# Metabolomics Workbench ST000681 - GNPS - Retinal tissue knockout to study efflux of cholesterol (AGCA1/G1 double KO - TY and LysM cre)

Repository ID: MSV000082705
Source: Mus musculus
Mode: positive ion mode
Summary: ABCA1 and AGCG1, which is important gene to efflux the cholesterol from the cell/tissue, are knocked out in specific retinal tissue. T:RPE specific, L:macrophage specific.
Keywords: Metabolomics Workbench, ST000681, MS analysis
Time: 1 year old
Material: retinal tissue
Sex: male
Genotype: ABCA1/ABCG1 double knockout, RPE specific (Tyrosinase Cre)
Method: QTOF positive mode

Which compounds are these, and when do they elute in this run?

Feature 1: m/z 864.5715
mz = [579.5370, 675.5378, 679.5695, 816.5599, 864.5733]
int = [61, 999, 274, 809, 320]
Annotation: The ion is best explained as C48H83NO10P+. Observed at 389 s.
Assigned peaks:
- 579.5370 = C37H71O4+
- 864.5733 = precursor

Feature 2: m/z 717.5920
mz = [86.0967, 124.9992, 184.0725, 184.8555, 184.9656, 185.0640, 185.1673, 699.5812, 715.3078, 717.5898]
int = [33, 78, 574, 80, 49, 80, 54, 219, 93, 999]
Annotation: Fragments are those of a sphingomyelin. Mass fits SM 35:1;O2, C40H81N2O6P, as [M+H]+. Observed at 364 s.
Assigned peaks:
- 86.0967 = C5H12N+
- 184.0725 = C5H15NO4P+
- 699.5812 = C40H80N2O5P+ loss of H2O
- 717.5898 = precursor

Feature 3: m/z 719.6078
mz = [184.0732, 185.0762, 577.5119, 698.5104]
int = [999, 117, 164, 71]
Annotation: [M+H]+ of SM 35:0;O2, C40H83N2O6P (rule-based lipid annotation). Observed at 382 s.
Assigned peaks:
- 184.0732 = C5H15NO4P+

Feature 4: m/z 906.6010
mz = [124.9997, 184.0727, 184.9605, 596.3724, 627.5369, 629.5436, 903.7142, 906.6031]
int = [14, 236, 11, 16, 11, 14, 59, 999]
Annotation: Lipid: PC 46:12 (C54H84NO8P, [M+H]+). Observed at 356 s.
Assigned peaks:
- 124.9997 = C2H6O4P+
- 184.0727 = C5H15NO4P+
- 627.5369 = C41H71O4+
- 906.6031 = precursor

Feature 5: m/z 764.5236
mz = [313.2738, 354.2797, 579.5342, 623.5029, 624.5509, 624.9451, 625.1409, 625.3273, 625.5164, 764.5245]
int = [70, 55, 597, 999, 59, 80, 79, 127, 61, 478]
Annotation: PE 38:6, C43H74NO8P, [M+H]+; phosphatidylethanolamine by its class-specific fragments. Observed at 375 s.
Assigned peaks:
- 313.2738 = C19H37O3+
- 354.2797 = C24H36NO+
- 579.5342 = C37H71O4+ loss of C6H4NO4P
- 623.5029 = C41H67O4+ loss of C2H8NO4P
- 625.5164 = C41H69O4+ loss of C2H6NO4P
- 764.5245 = precursor

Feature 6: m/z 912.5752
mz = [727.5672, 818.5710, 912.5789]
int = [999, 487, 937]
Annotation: phosphatidylserine; PS 46:10; C52H82NO10P; [M+H]+. Observed at 351 s.

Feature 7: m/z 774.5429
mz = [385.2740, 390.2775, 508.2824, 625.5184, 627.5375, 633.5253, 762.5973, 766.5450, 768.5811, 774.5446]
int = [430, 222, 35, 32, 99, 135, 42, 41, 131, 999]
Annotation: The ion is C45H77NO7P+. Class: Glycerophospholipids. Observed at 396 s.
Assigned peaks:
- 508.2824 = C27H43NO6P+
- 633.5253 = C43H69O3+ loss of C2H8NO4P
- 774.5446 = precursor

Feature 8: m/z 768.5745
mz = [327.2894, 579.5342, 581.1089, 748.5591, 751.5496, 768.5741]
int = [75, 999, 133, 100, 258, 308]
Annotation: [M+NH4]+ of PG 34:0, C40H79O10P (rule-based lipid annotation). Sum composition; the individual chains are not resolved. Observed at 378 s.
Assigned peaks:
- 327.2894 = C20H39O3+
- 579.5342 = C37H71O4+ loss of C3H12NO6P
- 751.5496 = C40H80O10P+ loss of NH3
- 768.5741 = precursor

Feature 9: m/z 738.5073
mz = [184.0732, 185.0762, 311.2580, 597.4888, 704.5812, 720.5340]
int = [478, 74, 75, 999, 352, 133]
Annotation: The ion is C41H73NO8P+. Class: Glycerophospholipids. Observed at 350 s.
Assigned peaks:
- 184.0732 = C5H15NO4P+
- 311.2580 = C19H35O3+
- 597.4888 = C39H65O4+ loss of C2H8NO4P

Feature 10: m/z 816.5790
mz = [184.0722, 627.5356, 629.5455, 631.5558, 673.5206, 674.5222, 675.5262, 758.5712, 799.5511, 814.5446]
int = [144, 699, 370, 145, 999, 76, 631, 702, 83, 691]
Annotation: The ion is best explained as C44H83NO10P+. Observed at 366 s.
Assigned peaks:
- 184.0722 = C5H15NO4P+
- 627.5356 = C41H71O4+ loss of C3H12NO6P
- 758.5712 = C42H81NO8P+ loss of C2H2O2
- 799.5511 = C44H80O10P+ loss of NH3

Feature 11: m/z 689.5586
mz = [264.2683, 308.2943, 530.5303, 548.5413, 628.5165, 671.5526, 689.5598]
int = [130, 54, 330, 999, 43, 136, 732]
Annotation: Likely formula C38H77N2O6P ([M+H]+, ion C38H78N2O6P+). Class: Organic phosphoric acids and derivatives. Observed at 393 s.
Assigned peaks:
- 264.2683 = C18H34N+
- 308.2943 = C20H38NO+
- 530.5303 = C36H68NO+ loss of C2H10NO5P
- 548.5413 = C36H70NO2+ loss of C2H8NO4P
- 671.5526 = C38H76N2O5P+ loss of H2O
- 689.5598 = precursor

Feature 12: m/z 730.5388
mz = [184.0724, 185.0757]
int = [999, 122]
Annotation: [M+H]+ of PC 32:2, C40H76NO8P (rule-based lipid annotation). Observed at 352 s.
Assigned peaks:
- 184.0724 = C5H15NO4P+

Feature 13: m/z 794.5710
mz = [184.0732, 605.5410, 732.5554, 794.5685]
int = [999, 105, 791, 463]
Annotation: The ion is C45H81NO8P+. Observed at 357 s.
Assigned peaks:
- 184.0732 = C5H15NO4P+
- 794.5685 = precursor

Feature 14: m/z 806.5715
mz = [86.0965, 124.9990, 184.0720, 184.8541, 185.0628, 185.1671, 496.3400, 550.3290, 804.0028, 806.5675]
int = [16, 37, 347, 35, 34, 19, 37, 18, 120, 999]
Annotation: Fragments are those of a phosphatidylcholine. Mass fits PC 38:6, C46H80NO8P, as [M+H]+. Sum composition; the individual chains are not resolved. Observed at 363 s.
Assigned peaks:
- 86.0965 = C5H12N+
- 124.9990 = C2H6O4P+
- 184.0720 = C5H15NO4P+
- 550.3290 = C30H49NO6P+
- 806.5675 = precursor

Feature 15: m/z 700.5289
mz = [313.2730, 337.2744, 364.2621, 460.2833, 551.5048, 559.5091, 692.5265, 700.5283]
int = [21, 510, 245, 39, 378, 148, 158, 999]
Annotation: The ion is C39H75NO7P+. Class: Glycerophospholipids. Observed at 400 s.
Assigned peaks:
- 313.2730 = C19H37O3+
- 337.2744 = C21H37O3+
- 460.2833 = C23H43NO6P+
- 551.5048 = C35H67O4+ loss of C4H8NO3P
- 559.5091 = C37H67O3+ loss of C2H8NO4P
- 700.5283 = precursor

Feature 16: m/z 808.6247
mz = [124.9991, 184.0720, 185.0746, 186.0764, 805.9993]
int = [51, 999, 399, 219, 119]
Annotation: Level 4: C47H87NO7P+. Observed at 363 s.
Assigned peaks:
- 124.9991 = C2H6O4P+
- 184.0720 = C5H15NO4P+

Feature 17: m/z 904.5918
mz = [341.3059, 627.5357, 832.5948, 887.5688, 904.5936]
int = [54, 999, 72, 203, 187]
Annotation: Likely formula C47H83O13P ([M+NH4]+, ion C47H87NO13P+). Class: Glycerophospholipids. Observed at 355 s.
Assigned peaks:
- 341.3059 = C21H41O3+
- 627.5357 = C41H71O4+
- 887.5688 = C47H84O13P+ loss of NH3
- 904.5936 = precursor

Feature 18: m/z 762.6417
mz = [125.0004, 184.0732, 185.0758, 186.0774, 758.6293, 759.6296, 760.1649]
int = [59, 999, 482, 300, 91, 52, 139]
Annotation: ether phosphatidylcholine; PC O-35:0; C43H88NO7P; [M+H]+. Only the total of carbons and double bonds is known. Observed at 396 s.
Assigned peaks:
- 125.0004 = C2H6O4P+
- 184.0732 = C5H15NO4P+

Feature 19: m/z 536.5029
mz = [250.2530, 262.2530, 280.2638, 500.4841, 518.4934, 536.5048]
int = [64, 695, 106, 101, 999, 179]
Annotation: Likely formula C34H65NO3 ([M+H]+, ion C34H66NO3+). Class: Sphingolipids. Observed at 377 s.
Assigned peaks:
- 250.2530 = C17H32N+
- 262.2530 = C18H32N+
- 280.2638 = C18H34NO+
- 500.4841 = C34H62NO+ loss of 2 H2O
- 518.4934 = C34H64NO2+ loss of H2O
- 536.5048 = precursor

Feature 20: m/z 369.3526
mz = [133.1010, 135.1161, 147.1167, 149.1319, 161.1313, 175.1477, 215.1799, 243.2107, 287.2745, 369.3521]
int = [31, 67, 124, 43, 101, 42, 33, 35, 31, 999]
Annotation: The ion is C27H45+. Class: Steroids and steroid derivatives. Observed at 359 s.
Assigned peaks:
- 133.1010 = C10H13+
- 135.1161 = C10H15+
- 147.1167 = C11H15+
- 149.1319 = C11H17+
- 161.1313 = C12H17+
- 175.1477 = C13H19+ loss of C14H26
- 215.1799 = C16H23+ loss of C11H22
- 243.2107 = C18H27+ loss of C9H18
- 287.2745 = C21H35+ loss of C6H10
- 369.3521 = precursor

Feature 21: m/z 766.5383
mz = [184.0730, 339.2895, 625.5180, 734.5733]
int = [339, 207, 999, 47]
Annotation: The ion is C43H77NO8P+. Class: Glycerophospholipids. Observed at 385 s.
Assigned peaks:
- 184.0730 = C5H15NO4P+
- 339.2895 = C21H39O3+
- 625.5180 = C41H69O4+ loss of C2H8NO4P

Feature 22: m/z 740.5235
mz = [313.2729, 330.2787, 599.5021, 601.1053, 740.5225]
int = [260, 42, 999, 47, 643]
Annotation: phosphatidylethanolamine; PE 36:4; C41H74NO8P; [M+H]+. Observed at 377 s.
Assigned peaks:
- 313.2729 = C19H37O3+
- 330.2787 = C22H36NO+
- 599.5021 = C39H67O4+ loss of C2H8NO4P
- 740.5225 = precursor

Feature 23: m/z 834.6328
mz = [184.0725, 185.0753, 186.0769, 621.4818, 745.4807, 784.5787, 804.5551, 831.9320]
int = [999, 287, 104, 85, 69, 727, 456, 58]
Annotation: Precursor ion composition C49H89NO7P+; no structure assigned. Observed at 370 s.
Assigned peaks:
- 184.0725 = C5H15NO4P+
- 621.4818 = C34H70O7P+

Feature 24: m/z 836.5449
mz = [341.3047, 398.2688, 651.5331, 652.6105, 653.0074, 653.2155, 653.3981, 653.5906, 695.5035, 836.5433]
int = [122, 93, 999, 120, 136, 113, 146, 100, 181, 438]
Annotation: phosphatidylserine; PS 40:6; C46H78NO10P; [M+H]+. Observed at 348 s.
Assigned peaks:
- 341.3047 = C21H41O3+
- 653.5906 = C44H77O3+ loss of C2H2NO7P
- 836.5433 = precursor

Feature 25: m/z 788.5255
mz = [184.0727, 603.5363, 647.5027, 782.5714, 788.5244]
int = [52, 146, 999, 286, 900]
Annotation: The ion is C45H75NO8P+. Class: Glycerophospholipids. Observed at 353 s.
Assigned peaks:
- 184.0727 = C5H15NO4P+
- 603.5363 = C39H71O4+ loss of C6H4NO4P
- 647.5027 = C43H67O4+ loss of C2H8NO4P
- 788.5244 = precursor

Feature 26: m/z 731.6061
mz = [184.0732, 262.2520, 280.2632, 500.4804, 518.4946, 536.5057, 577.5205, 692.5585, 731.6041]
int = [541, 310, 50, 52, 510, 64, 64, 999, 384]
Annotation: Level 3: SM 36:1;O2 | C41H83N2O6P | [M+H]+. Observed at 377 s.
Assigned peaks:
- 184.0732 = C5H15NO4P+
- 262.2520 = C18H32N+
- 280.2632 = C18H34NO+
- 518.4946 = C34H64NO2+
- 536.5057 = C34H66NO3+ loss of C7H18NO3P
- 731.6041 = precursor

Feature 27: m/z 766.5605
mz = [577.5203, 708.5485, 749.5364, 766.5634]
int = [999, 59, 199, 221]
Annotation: phosphatidylglycerol (or its isomer BMP); PG 34:1; C40H77O10P; [M+NH4]+. Only the total of carbons and double bonds is known. Observed at 350 s.
Assigned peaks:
- 577.5203 = C37H69O4+ loss of C3H12NO6P
- 708.5485 = C38H79NO8P+ loss of C2H2O2
- 749.5364 = C40H78O10P+ loss of NH3
- 766.5634 = precursor

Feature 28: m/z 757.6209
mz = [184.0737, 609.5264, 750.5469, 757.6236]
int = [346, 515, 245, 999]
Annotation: Lipid: SM 38:2;O2 (C43H85N2O6P, [M+H]+). Observed at 395 s.
Assigned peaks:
- 184.0737 = C5H15NO4P+
- 757.6236 = precursor
